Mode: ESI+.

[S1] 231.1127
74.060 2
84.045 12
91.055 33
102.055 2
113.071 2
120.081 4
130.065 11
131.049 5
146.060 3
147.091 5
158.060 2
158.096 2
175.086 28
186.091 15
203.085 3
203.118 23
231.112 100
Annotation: Ion formula C13H15N2O2+; adduct and structure open. Estimated probability 0.99. RT = 144 s.
Peaks: m/z 74.060 C3H8NO+ (C10H7NO lost); m/z 84.045 C4H6NO+ (C9H9NO lost); m/z 91.055 C7H7+ (C6H8N2O2 lost); m/z 102.055 C4H8NO2+ (C9H7N lost); m/z 113.071 C5H9N2O+ (C8H6O lost); m/z 120.081 C8H10N+ (C5H5NO2 lost); m/z 130.065 C9H8N+ (C4H7NO2 lost); m/z 131.049 C9H7O+ (C4H8N2O lost); m/z 146.060 C9H8NO+ (C4H7NO lost); m/z 147.091 C9H11N2+ (C4H4O2 lost); m/z 158.060 C10H8NO+ (C3H7NO lost); m/z 158.096 C11H12N+ (C2H3NO2 lost); m/z 175.086 C10H11N2O+ (C3H4O lost); m/z 186.091 C12H12NO+ (CH3NO lost); m/z 203.118 C12H15N2O+ (CO lost); m/z 231.112 C13H15N2O2+ precursor

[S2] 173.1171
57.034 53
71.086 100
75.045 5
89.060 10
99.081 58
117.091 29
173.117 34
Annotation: Ion formula C9H17O3+; adduct and structure open. Estimated probability 1.00. RT = 147 s.
Possible structures (probability): 28% [(2R)-2,3-dihydroxypropyl] hexanoate, CCCCCC(=O)OCC(O)CO as [M+H-H2O]+; 7% oxiran-2-ylmethyl hexanoate, CCCCCC(=O)OCC1CO1 as [M+H]+; 65% none of these
Peaks: m/z 57.034 C3H5O+ (C6H12O2 lost); m/z 71.086 C5H11+ (C4H6O3 lost); m/z 75.045 C3H7O2+ (C6H10O lost); m/z 89.060 C4H9O2+ (C5H8O lost); m/z 99.081 C6H11O+ (C3H6O2 lost); m/z 117.091 C6H13O2+ (C3H4O lost); m/z 173.117 C9H17O3+ precursor

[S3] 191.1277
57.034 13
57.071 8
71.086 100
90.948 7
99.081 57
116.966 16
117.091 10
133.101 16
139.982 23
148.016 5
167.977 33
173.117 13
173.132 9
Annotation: C9H19O4+; most likely C9H18O4 as [M+H]+. No structure assigned. Estimated probability 0.94. RT = 148 s.
Possible structures for C9H18O4 [M+H]+ (probability): 49% [(2R)-2,3-dihydroxypropyl] hexanoate, CCCCCC(=O)OCC(O)CO; 51% none of these
Peaks: m/z 57.034 C3H5O+ (C6H14O3 lost); m/z 57.071 C4H9+ (C5H10O4 lost); m/z 71.086 C5H11+ (C4H8O4 lost); m/z 99.081 C6H11O+ (C3H8O3 lost); m/z 117.091 C6H13O2+ (C3H6O2 lost); m/z 173.117 C9H17O3+ (H2O lost)

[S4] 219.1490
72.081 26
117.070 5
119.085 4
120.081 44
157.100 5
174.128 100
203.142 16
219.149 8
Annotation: Ion formula C13H19N2O+; adduct and structure open. Class: Carboxylic acids and derivatives. Estimated probability 1.00. RT = 149 s.
Possible structures (probability): 15% 3-benzyl-6,6-dimethylpiperazin-2-one, CC1(C)CNC(Cc2ccccc2)C(=O)N1 as [M+H]+; 4% 2-[(2-hydroxy-2-phenylethyl)amino]-3-methylbutanamide, CC(C)C(NCC(O)c1ccccc1)C(N)=O as [M+H-H2O]+; 81% none of these
Peaks: m/z 72.081 C4H10N+ (C9H9NO lost); m/z 117.070 C9H9+ (C4H10N2O lost); m/z 119.085 C9H11+ (C4H8N2O lost); m/z 120.081 C8H10N+ (C5H9NO lost); m/z 174.128 C12H16N+ (CH3NO lost); m/z 219.149 C13H19N2O+ precursor

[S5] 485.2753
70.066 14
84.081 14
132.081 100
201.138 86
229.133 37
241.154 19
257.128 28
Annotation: Ion formula C26H37N4O5+; adduct and structure open. Estimated probability 0.92. RT = 150 s.
Peaks: m/z 70.066 C4H8N+; m/z 84.081 C5H10N+; m/z 132.081 C9H10N+; m/z 201.138 C13H17N2+; m/z 229.133 C14H17N2O+; m/z 241.154 C12H21N2O3+; m/z 257.128 C15H17N2O2+

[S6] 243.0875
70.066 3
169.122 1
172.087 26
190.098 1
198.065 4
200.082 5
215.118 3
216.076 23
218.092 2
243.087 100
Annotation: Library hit: lumichrome; C12H10N4O2; [M+H]+; Cc1cc2nc3c(O)nc(O)nc3nc2cc1C. RT = 150 s.
Peaks: m/z 172.087 C10H10N3+ (C2HNO2 lost); m/z 198.065 C11H8N3O+ (CH3NO lost); m/z 200.082 C11H10N3O+ (HNCO lost); m/z 216.076 C11H10N3O2+ (HCN lost); m/z 243.087 C12H11N4O2+ precursor

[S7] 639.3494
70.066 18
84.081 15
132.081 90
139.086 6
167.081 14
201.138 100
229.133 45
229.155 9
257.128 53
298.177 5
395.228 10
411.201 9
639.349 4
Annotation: C33H47N6O7+; most likely C33H46N6O7 as [M+H]+. No structure assigned. Estimated probability 0.97. RT = 153 s.
Peaks: m/z 70.066 C4H8N+; m/z 84.081 C5H10N+; m/z 132.081 C9H10N+; m/z 139.086 C7H11N2O+; m/z 167.081 C8H11N2O2+; m/z 201.138 C13H17N2+; m/z 229.155 C11H21N2O3+; m/z 257.128 C15H17N2O2+; m/z 298.177 C14H24N3O4+; m/z 639.349 C33H47N6O7+ precursor

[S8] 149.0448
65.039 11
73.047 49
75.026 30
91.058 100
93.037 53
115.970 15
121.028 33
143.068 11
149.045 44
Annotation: Unknown. RT = 154 s

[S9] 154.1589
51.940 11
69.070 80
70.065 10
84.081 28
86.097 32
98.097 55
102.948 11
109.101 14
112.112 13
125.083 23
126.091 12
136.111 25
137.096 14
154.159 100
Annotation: Ion formula C10H20N+; adduct and structure open. May be an in-source fragment. Estimated probability 0.99. RT = 158 s.
Peaks: m/z 69.070 C5H9+ (C5H11N lost); m/z 70.065 C4H8N+ (C6H12 lost); m/z 84.081 C5H10N+ (C5H10 lost); m/z 86.097 C5H12N+ (C5H8 lost); m/z 98.097 C6H12N+ (C4H8 lost); m/z 109.101 C8H13+ (C2H7N lost); m/z 112.112 C7H14N+ (C3H6 lost); m/z 154.159 C10H20N+ precursor

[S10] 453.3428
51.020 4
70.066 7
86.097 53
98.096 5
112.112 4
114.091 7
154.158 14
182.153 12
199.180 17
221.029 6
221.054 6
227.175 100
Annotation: Ion formula C24H45N4O4+; adduct and structure open. Class: Carboxylic acids and derivatives. Estimated probability 0.99. RT = 159 s.
Peaks: m/z 70.066 C4H8N+; m/z 86.097 C5H12N+; m/z 98.096 C6H12N+; m/z 112.112 C7H14N+; m/z 114.091 C6H12NO+; m/z 154.158 C10H20N+; m/z 182.153 C11H20NO+; m/z 199.180 C11H23N2O+; m/z 227.175 C12H23N2O2+

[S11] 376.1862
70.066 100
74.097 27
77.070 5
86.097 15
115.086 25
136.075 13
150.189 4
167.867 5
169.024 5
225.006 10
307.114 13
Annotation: C19H26N3O5+; most likely C19H25N3O5 as [M+H]+. No structure assigned. Estimated probability 0.92. RT = 160 s.
Possible structures for C19H25N3O5 [M+H]+ (probability): 14% CC(C)C(=O)C(=O)NC(Cc1ccc(O)cc1)C(=O)N1CCCC1C(N)=O (in silico); 86% none of these
Peaks: m/z 70.066 C4H8N+; m/z 74.097 C4H12N+; m/z 77.070 C2H9N2O+; m/z 86.097 C5H12N+; m/z 115.086 C5H11N2O+; m/z 136.075 C8H10NO+; m/z 169.024 C6H5N2O4+

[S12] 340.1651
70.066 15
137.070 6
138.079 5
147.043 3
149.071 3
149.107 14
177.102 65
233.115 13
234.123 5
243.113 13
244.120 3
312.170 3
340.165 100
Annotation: Ion formula C19H22N3O3+; adduct and structure open. Class: Carboxylic acids and derivatives. Estimated probability 0.96. RT = 161 s.
Peaks: m/z 70.066 C4H8N+; m/z 137.070 C7H9N2O+; m/z 147.043 C9H7O2+ (C10H15N3O lost); m/z 149.071 C8H9N2O+ (C11H13NO2 lost); m/z 149.107 C9H13N2+ (C10H9NO3 lost); m/z 177.102 C10H13N2O+ (C9H9NO2 lost); m/z 234.123 C12H16N3O2+ (C7H6O lost); m/z 243.113 C14H15N2O2+ (C5H7NO lost); m/z 312.170 C18H22N3O2+ (CO lost); m/z 340.165 C19H22N3O3+ precursor

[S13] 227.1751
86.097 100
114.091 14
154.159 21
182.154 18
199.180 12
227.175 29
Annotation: Ion formula C12H23N2O2+; adduct and structure open. Class: Carboxylic acids and derivatives. Estimated probability 1.00. RT = 161 s.
Peaks: m/z 86.097 C5H12N+ (C7H11NO2 lost); m/z 114.091 C6H12NO+ (C6H11NO lost); m/z 154.159 C10H20N+ (C2H3NO2 lost); m/z 182.154 C11H20NO+ (CH3NO lost); m/z 199.180 C11H23N2O+ (CO lost); m/z 227.175 C12H23N2O2+ precursor

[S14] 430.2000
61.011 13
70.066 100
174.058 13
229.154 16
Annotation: C19H32N3O6S+; most likely C19H31N3O6S as [M+H]+. No structure assigned. Estimated probability 0.97. RT = 164 s.
Peaks: m/z 61.011 C2H5S+; m/z 70.066 C4H8N+; m/z 174.058 C7H12NO2S+; m/z 229.154 C11H21N2O3+

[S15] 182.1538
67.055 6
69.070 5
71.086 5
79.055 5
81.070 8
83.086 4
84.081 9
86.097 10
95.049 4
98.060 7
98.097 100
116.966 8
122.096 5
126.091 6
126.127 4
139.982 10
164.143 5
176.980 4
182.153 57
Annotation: Ion formula C11H20NO+; adduct and structure open. May be an in-source fragment. Estimated probability 0.98. May be an in-source fragment of S13. RT = 164 s.
Peaks: m/z 67.055 C5H7+ (C6H13NO lost); m/z 69.070 C5H9+ (C6H11NO lost); m/z 71.086 C5H11+ (C6H9NO lost); m/z 79.055 C6H7+ (C5H13NO lost); m/z 81.070 C6H9+ (C5H11NO lost); m/z 83.086 C6H11+ (C5H9NO lost); m/z 84.081 C5H10N+ (C6H10O lost); m/z 86.097 C5H12N+ (C6H8O lost); m/z 95.049 C6H7O+ (C5H13N lost); m/z 98.060 C5H8NO+ (C6H12 lost); m/z 98.097 C6H12N+ (C5H8O lost); m/z 122.096 C8H12N+ (C3H8O lost); m/z 126.091 C7H12NO+ (C4H8 lost); m/z 164.143 C11H18N+ (H2O lost); m/z 182.153 C11H20NO+ precursor

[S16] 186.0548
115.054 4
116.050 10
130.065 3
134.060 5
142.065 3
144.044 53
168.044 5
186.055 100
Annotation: Ion formula C11H8NO2+; adduct and structure open. Estimated probability 1.00. RT = 167 s.
Peaks: m/z 115.054 C9H7+ (C2HNO2 lost); m/z 116.050 C8H6N+ (C3H2O2 lost); m/z 130.065 C9H8N+ (C2O2 lost); m/z 142.065 C10H8N+ (CO2 lost); m/z 144.044 C9H6NO+ (C2H2O lost); m/z 168.044 C11H6NO+ (H2O lost); m/z 186.055 C11H8NO2+ precursor

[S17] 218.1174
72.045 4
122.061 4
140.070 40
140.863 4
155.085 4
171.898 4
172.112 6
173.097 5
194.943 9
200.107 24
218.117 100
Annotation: C13H16NO2+; most likely C13H15NO2 as [M+H]+. No structure assigned. Estimated probability 0.93. RT = 167 s.
Possible structures for C13H15NO2 [M+H]+ (probability): 35% 3-benzoylazepan-2-one, O=C1NCCCCC1C(=O)c1ccccc1; 4% 3-phenacylpiperidin-2-one, O=C(CC1CCCNC1=O)c1ccccc1 (in silico); 61% none of these
Peaks: m/z 72.045 C3H6NO+ (C10H10O lost); m/z 122.061 C7H8NO+ (C6H8O lost); m/z 140.070 C7H10NO2+ (C6H6 lost); m/z 172.112 C12H14N+ (CH2O2 lost); m/z 173.097 C12H13O+ (CH3NO lost); m/z 200.107 C13H14NO+ (H2O lost); m/z 218.117 C13H16NO2+ precursor

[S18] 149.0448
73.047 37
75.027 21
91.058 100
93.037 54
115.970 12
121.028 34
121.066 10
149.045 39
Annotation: Unassigned. RT = 170 s

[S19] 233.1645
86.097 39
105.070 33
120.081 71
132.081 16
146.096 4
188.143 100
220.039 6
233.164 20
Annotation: Ion formula C14H21N2O+; adduct and structure open. Class: Carboxylic acids and derivatives. May be an in-source fragment. Estimated probability 0.99. RT = 170 s.
Peaks: m/z 86.097 C5H12N+ (C9H9NO lost); m/z 105.070 C8H9+ (C6H12N2O lost); m/z 120.081 C8H10N+ (C6H11NO lost); m/z 132.081 C9H10N+ (C5H11NO lost); m/z 146.096 C10H12N+ (C4H9NO lost); m/z 188.143 C13H18N+ (CH3NO lost); m/z 233.164 C14H21N2O+ precursor

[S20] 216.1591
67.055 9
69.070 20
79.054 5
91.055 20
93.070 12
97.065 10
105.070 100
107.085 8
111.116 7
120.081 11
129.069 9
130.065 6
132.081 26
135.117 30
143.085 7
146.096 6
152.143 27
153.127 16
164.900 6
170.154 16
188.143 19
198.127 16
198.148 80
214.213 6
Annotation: C11H22NO3+; most likely C11H21NO3 as [M+H]+. No structure assigned. Estimated probability 0.95. RT = 170 s.
Peaks: m/z 67.055 C5H7+ (C6H15NO3 lost); m/z 69.070 C5H9+ (C6H13NO3 lost); m/z 79.054 C6H7+ (C5H15NO3 lost); m/z 91.055 C7H7+ (C4H15NO3 lost); m/z 93.070 C7H9+ (C4H13NO3 lost); m/z 97.065 C6H9O+ (C5H13NO2 lost); m/z 105.070 C8H9+ (C3H13NO3 lost); m/z 107.085 C8H11+ (C3H11NO3 lost); m/z 111.116 C8H15+ (C3H7NO3 lost); m/z 120.081 C8H10N+ (C3H12O3 lost); m/z 132.081 C9H10N+ (C2H12O3 lost); m/z 135.117 C10H15+ (CH7NO3 lost); m/z 152.143 C10H18N+ (CH2O2 + H2O lost); m/z 153.127 C10H17O+ (CH5NO2 lost); m/z 170.154 C10H20NO+ (CH2O2 lost)

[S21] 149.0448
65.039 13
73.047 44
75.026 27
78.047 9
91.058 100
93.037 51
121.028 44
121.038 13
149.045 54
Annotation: Not annotated. RT = 175 s

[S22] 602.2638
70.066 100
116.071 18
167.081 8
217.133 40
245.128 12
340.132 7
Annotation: C29H40N5O7S+; most likely C29H39N5O7S as [M+H]+. No structure assigned. Class: Polypeptides. Estimated probability 0.99. RT = 176 s.
Possible structures for C29H39N5O7S [M+H]+ (probability): 21% CSCCC(NC(=O)C1CCC(=O)N1)C(=O)N1CCCC1C(=O)NC(Cc1ccccc1)C(=O)N1CCCC1C(=O)O (in silico); 79% none of these
Peaks: m/z 70.066 C4H8N+; m/z 116.071 C5H10NO2+; m/z 167.081 C8H11N2O2+; m/z 217.133 C13H17N2O+; m/z 245.128 C14H17N2O2+

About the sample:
Organisms in the study include: Pseudomonas fluorescens CHA0, Pseudomonas donghuensis, Pseudomonas chlororaphis
Instrument: Q Exactive HF
Preparation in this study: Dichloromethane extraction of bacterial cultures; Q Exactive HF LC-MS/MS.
Extract: dichloromethane
Dataset: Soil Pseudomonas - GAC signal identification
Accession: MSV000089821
